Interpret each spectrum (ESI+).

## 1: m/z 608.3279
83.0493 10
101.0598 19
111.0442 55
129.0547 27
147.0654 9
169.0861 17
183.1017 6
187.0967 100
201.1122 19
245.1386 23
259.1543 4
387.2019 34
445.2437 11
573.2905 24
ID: Fragment formulas: 573.2905 C28H45O12+, 387.2019 C19H31O8+, 245.1386 C12H21O5+, 187.0967 C9H15O4+, 129.0547 C6H9O3+, 111.0442 C6H7O2+. Ion C28H50NO13+, likely [M+NH4]+ of C28H46O13; structure open. (p = 0.95). It comes off at 8.8 min.

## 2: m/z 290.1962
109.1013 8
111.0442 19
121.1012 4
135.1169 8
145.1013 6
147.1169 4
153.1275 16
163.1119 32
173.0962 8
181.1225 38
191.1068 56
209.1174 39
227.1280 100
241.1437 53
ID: Assigned ions: 227.1280 C12H19O4+, 209.1174 C12H17O3+, 191.1068 C12H15O2+. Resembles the [M+NH4]+ spectrum of 4-Oxododecanedioic acid (O=C(O)CCCCCCCC(=O)CCC(=O)O, m/z 262.1649); the precursor differs by +C2H4. Likely C14H24O5, observed as [M+NH4]+. The scaffold is a hypothesis. It comes off at 9.1 min.

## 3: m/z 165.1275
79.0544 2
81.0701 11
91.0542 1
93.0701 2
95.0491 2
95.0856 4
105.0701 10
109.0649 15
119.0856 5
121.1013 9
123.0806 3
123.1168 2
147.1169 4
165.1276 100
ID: Main product ions: 109.0649 C7H9O+, 81.0701 C6H9+. Ion formula C11H17O+; adduct and structure open. (p = 1.00). It comes off at 8.7 min.

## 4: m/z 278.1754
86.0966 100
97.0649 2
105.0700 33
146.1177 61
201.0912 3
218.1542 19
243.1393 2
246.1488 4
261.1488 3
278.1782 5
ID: Assigned ions: 218.1542 C14H20NO+, 146.1177 C7H16NO2+, 105.0700 C8H9+, 86.0966 C5H12N+. Ion formula C16H24NO3+; adduct and structure open. Likely class: Carboxylic acids and derivatives. (p = 1.00). It comes off at 9.0 min.

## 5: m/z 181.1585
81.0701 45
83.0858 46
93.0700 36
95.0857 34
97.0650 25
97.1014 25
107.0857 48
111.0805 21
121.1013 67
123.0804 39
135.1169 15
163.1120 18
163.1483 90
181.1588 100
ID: Main product ions: 163.1483 C12H19+, 121.1013 C9H13+. Ion formula C12H21O+; adduct and structure open. (p = 1.00). It comes off at 9.0 min.

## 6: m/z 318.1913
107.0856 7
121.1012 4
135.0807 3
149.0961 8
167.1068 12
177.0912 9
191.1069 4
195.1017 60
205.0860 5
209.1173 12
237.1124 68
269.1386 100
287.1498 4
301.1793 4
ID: Main product ions: 269.1386 C14H21O5+, 237.1124 C13H17O4+. Ion C15H28NO6+, likely [M+NH4]+ of C15H24O6; structure open. (p = 0.98). It comes off at 9.0 min.

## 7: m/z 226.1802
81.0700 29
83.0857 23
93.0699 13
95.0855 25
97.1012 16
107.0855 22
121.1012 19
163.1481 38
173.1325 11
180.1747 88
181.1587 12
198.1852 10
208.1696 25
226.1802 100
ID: Fragment formulas: 208.1696 C13H22NO+, 180.1747 C12H22N+, 163.1481 C12H19+, 81.0700 C6H9+. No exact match. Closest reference: Brassylic acid, O=C(O)CCCCCCCCCCCC(=O)O ([M+H-H2O]+ 227.1642), shifted by -0.9840 (+HN -O). That gives C13H24NO2+. Suggests O replaced by NH (such as acid to amide). The link is tentative. It comes off at 8.9 min.

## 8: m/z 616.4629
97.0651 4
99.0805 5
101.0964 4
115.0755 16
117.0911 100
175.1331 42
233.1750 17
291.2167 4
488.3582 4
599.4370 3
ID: Assigned ions: 233.1750 C12H25O4+, 175.1331 C9H19O3+, 117.0911 C6H13O2+. [M+NH4]+ of C30H62O11: PPG (10), CC(O)COC(C)COC(C)COC(C)COC(C)COC(C)COC(C)COC(C)COC(C)COC(C)CO, or an isomer much like it. Likely class: Organooxygen compounds. (p = 0.95). It comes off at 9.0 min.
Ranked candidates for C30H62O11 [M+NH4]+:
PPG (10), CC(O)COC(C)COC(C)COC(C)COC(C)COC(C)COC(C)COC(C)COC(C)COC(C)CO 0.48
CC(O)COC(C)COC(C)COC(C)COC(C)COCC(C)OCC(C)OCC(C)OCC(C)OCC(C)O 0.10
none of these 0.42

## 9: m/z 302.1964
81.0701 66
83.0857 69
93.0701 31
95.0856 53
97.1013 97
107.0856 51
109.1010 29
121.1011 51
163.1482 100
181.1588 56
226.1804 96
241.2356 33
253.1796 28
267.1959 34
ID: Fragment formulas: 226.1804 C13H24NO2+, 163.1482 C12H19+, 97.1013 C7H13+. Ion formula C15H28NO5+; adduct and structure open. (p = 0.97). It comes off at 8.7 min.

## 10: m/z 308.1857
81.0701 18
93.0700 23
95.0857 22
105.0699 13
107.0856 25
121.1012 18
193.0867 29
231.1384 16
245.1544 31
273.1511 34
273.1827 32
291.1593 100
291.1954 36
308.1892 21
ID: Fragment formulas: 291.1593 C17H23O4+, 245.1544 C16H21O2+. Ion C17H26NO4+, likely [M+NH4]+ of C17H22O4; structure open. (p = 0.91). It comes off at 8.9 min.

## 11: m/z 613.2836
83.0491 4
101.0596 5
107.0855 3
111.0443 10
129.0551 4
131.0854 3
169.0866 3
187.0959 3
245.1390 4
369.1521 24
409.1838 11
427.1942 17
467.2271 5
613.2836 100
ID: Ion C28H46NaO13+, likely [M+Na]+ of C28H46O13; structure open. This ion alone may not settle the call. (p = 0.92). It comes off at 8.8 min.

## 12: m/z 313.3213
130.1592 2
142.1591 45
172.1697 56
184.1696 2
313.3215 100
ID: Fragments: 172.1697 C10H22NO+, 142.1591 C9H20N+. Ion C19H41N2O+, likely [M+H]+ of C19H40N2O; structure open. Likely class: Carboxylic acids and derivatives. (p = 1.00). It comes off at 9.1 min.
Ranked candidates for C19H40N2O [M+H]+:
CCCCCCCCNCCC(=O)NCCCCCCCC (in silico) 0.10
none of these 0.90

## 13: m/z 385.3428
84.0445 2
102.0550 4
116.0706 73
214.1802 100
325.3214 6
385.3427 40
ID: Fragment formulas: 325.3214 C20H41N2O+, 214.1802 C12H24NO2+, 116.0706 C5H10NO2+. Ion C22H45N2O3+, likely [M+H]+ of C22H44N2O3; structure open. Likely class: Organonitrogen compounds. (p = 0.99). It comes off at 9.0 min.

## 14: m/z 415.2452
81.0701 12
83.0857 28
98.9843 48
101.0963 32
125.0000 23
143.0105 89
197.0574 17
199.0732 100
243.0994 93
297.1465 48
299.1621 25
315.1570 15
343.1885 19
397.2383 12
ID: Fragment formulas: 243.0994 C8H20O6P+, 199.0732 C6H16O5P+. Level 3: C18H39O8P | [M+H]+ | CCCCOCCOP(=O)(OCCOCCCC)OCCOCCC(C)O or isomer. It comes off at 8.9 min.

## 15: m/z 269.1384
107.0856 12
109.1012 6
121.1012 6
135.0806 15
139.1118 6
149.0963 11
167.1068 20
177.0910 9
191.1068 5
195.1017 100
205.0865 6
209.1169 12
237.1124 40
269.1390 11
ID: Main product ions: 237.1124 C13H17O4+, 195.1017 C11H15O3+. Ion formula C14H21O5+; adduct and structure open. (p = 1.00). It comes off at 9.0 min.

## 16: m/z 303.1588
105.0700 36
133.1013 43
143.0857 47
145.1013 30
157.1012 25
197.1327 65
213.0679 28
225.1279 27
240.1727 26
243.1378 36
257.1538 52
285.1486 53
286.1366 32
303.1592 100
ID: Fragment formulas: 285.1486 C18H21O3+, 197.1327 C15H17+. Ion formula C18H23O4+; adduct and structure open. (p = 1.00). It comes off at 8.9 min.

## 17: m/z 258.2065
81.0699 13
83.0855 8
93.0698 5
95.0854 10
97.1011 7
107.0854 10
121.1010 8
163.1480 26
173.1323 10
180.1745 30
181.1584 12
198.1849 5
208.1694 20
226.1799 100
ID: Peaks explained: 226.1799 C13H24NO2+, 208.1694 C13H22NO+, 180.1745 C12H22N+, 163.1480 C12H19+. Ion formula C14H28NO3+; adduct and structure open. Likely class: Fatty Acyls. (p = 1.00). It comes off at 8.9 min.

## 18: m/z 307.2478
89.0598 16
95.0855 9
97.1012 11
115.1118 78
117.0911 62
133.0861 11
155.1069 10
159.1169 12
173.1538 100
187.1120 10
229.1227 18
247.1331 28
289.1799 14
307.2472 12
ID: Main product ions: 173.1538 C10H21O2+, 117.0911 C6H13O2+, 115.1118 C7H15O+, 89.0598 C4H9O2+. Ion C16H35O5+, likely [M+H]+ of C16H34O5; structure open. (p = 0.94). It comes off at 9.0 min.
Ranked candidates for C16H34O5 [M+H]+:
CCCCOCC(C)OCC(C)OCC(C)OCC(C)O 0.09
2-[2-[2-(2-butoxypropoxy)propoxy]propoxy]propan-1-ol, CCCCOC(C)COC(C)COC(C)COC(C)CO 0.04
none of these 0.87

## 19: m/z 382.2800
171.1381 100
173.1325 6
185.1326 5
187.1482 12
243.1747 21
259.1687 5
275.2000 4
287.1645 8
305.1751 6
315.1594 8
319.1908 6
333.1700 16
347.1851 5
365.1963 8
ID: Assigned ions: 187.1482 C14H19+, 185.1326 C14H17+, 173.1325 C13H17+, 171.1381 C10H19O2+. Ion C18H40NO7+, likely [M+NH4]+ of C18H36O7; structure open. Likely class: Fatty Acyls. (p = 0.96). It comes off at 9.1 min.
Ranked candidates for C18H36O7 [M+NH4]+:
CCCCCCCC(=O)OCCOCCOCCOCCOCCO 0.10
none of these 0.90

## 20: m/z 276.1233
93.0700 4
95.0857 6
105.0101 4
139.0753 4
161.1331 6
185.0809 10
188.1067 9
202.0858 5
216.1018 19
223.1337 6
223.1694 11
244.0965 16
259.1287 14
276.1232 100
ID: Main product ions: 244.0965 C14H14NO3+, 216.1018 C13H14NO2+. Ion formula C15H18NO4+; adduct and structure open. (p = 0.99). It comes off at 8.7 min.

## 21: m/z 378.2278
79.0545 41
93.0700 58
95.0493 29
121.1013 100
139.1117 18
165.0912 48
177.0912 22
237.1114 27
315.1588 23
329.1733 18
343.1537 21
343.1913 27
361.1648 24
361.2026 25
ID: Ion C21H32NO5+, likely [M+NH4]+ of C21H28O5; structure open. (p = 0.91). It comes off at 8.7 min.

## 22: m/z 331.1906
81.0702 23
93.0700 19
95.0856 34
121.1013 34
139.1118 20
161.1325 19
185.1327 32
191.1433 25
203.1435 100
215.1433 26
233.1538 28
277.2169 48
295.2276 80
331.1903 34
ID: Ion formula C20H27O4+; adduct and structure open. (p = 1.00). It comes off at 8.9 min.

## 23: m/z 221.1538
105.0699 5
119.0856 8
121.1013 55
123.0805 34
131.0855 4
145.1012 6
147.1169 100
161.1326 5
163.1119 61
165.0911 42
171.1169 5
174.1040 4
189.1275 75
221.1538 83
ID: Peaks explained: 189.1275 C13H17O+, 165.0911 C10H13O2+, 163.1119 C11H15O+, 147.1169 C11H15+, 123.0805 C8H11O+, 121.1013 C9H13+. Ion formula C14H21O2+; adduct and structure open. (p = 1.00). It comes off at 8.8 min.

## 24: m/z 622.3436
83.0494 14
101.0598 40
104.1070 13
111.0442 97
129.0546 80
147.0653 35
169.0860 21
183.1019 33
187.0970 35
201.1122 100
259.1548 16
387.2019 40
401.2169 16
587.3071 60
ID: Fragments: 201.1122 C10H17O4+, 111.0442 C6H7O2+. Ion C29H52NO13+, likely [M+NH4]+ of C29H48O13; structure open. (p = 0.98). It comes off at 9.0 min.

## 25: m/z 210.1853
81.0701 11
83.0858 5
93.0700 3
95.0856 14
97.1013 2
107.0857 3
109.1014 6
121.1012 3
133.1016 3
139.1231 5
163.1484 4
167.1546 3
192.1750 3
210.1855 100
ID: Fragment formulas: 109.1014 C8H13+, 95.0856 C7H11+, 83.0858 C6H11+, 81.0701 C6H9+. Ion formula C13H24NO+; adduct and structure open. (p = 1.00). It comes off at 9.0 min.

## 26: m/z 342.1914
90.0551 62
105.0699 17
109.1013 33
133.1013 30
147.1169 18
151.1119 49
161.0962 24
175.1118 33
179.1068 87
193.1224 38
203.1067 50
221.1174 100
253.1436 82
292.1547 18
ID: Peaks explained: 221.1174 C13H17O3+, 179.1068 C11H15O2+. Ion formula C17H28NO6+; adduct and structure open. (p = 0.97). It comes off at 8.7 min.

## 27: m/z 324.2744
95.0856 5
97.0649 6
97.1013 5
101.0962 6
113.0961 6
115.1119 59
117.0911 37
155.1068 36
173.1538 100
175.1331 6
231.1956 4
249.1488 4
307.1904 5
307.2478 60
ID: Peaks explained: 307.2478 C16H35O5+, 173.1538 C10H21O2+, 115.1119 C7H15O+. Ion C16H38NO5+, likely [M+NH4]+ of C16H34O5; structure open. Likely class: Organooxygen compounds. (p = 0.96). It comes off at 9.0 min.
Ranked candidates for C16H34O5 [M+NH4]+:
CCCCOCC(C)OCC(C)OCC(C)OCC(C)O 0.45
3-[3-[3-(3-butoxypropoxy)propoxy]propoxy]propan-1-ol, CCCCOCCCOCCCOCCCOCCCO 0.16
2-[2-[2-(2-butoxypropoxy)propoxy]propoxy]propan-1-ol, CCCCOC(C)COC(C)COC(C)COC(C)CO 0.04
none of these 0.35

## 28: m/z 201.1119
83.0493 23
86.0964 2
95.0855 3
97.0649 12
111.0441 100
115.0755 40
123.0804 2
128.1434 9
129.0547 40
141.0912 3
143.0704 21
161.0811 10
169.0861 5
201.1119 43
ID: Fragments: 129.0547 C6H9O3+, 115.0755 C6H11O2+, 111.0441 C6H7O2+, 83.0493 C5H7O+. Ion formula C10H17O4+; adduct and structure open. (p = 1.00). It comes off at 9.1 min.

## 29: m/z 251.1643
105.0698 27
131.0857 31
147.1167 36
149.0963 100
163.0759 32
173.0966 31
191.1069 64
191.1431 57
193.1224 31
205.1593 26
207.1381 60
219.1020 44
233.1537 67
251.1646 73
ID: Ion formula C15H23O3+; adduct and structure open. (p = 1.00). It comes off at 8.8 min.

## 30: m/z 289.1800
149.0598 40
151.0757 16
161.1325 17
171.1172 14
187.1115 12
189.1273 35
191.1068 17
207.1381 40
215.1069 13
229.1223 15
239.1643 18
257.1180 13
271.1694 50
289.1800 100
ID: Fragment formulas: 271.1694 C18H23O2+, 149.0598 C9H9O2+. Ion formula C18H25O3+; adduct and structure open. (p = 1.00). It comes off at 8.9 min.

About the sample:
Source given for the study: Ocean Environmental Samples
Mass spectrometer: Q Exactive
Method: Q Exactive LC-MS
Dataset: 220420 PlumesBlooms EnvMetabOrbi
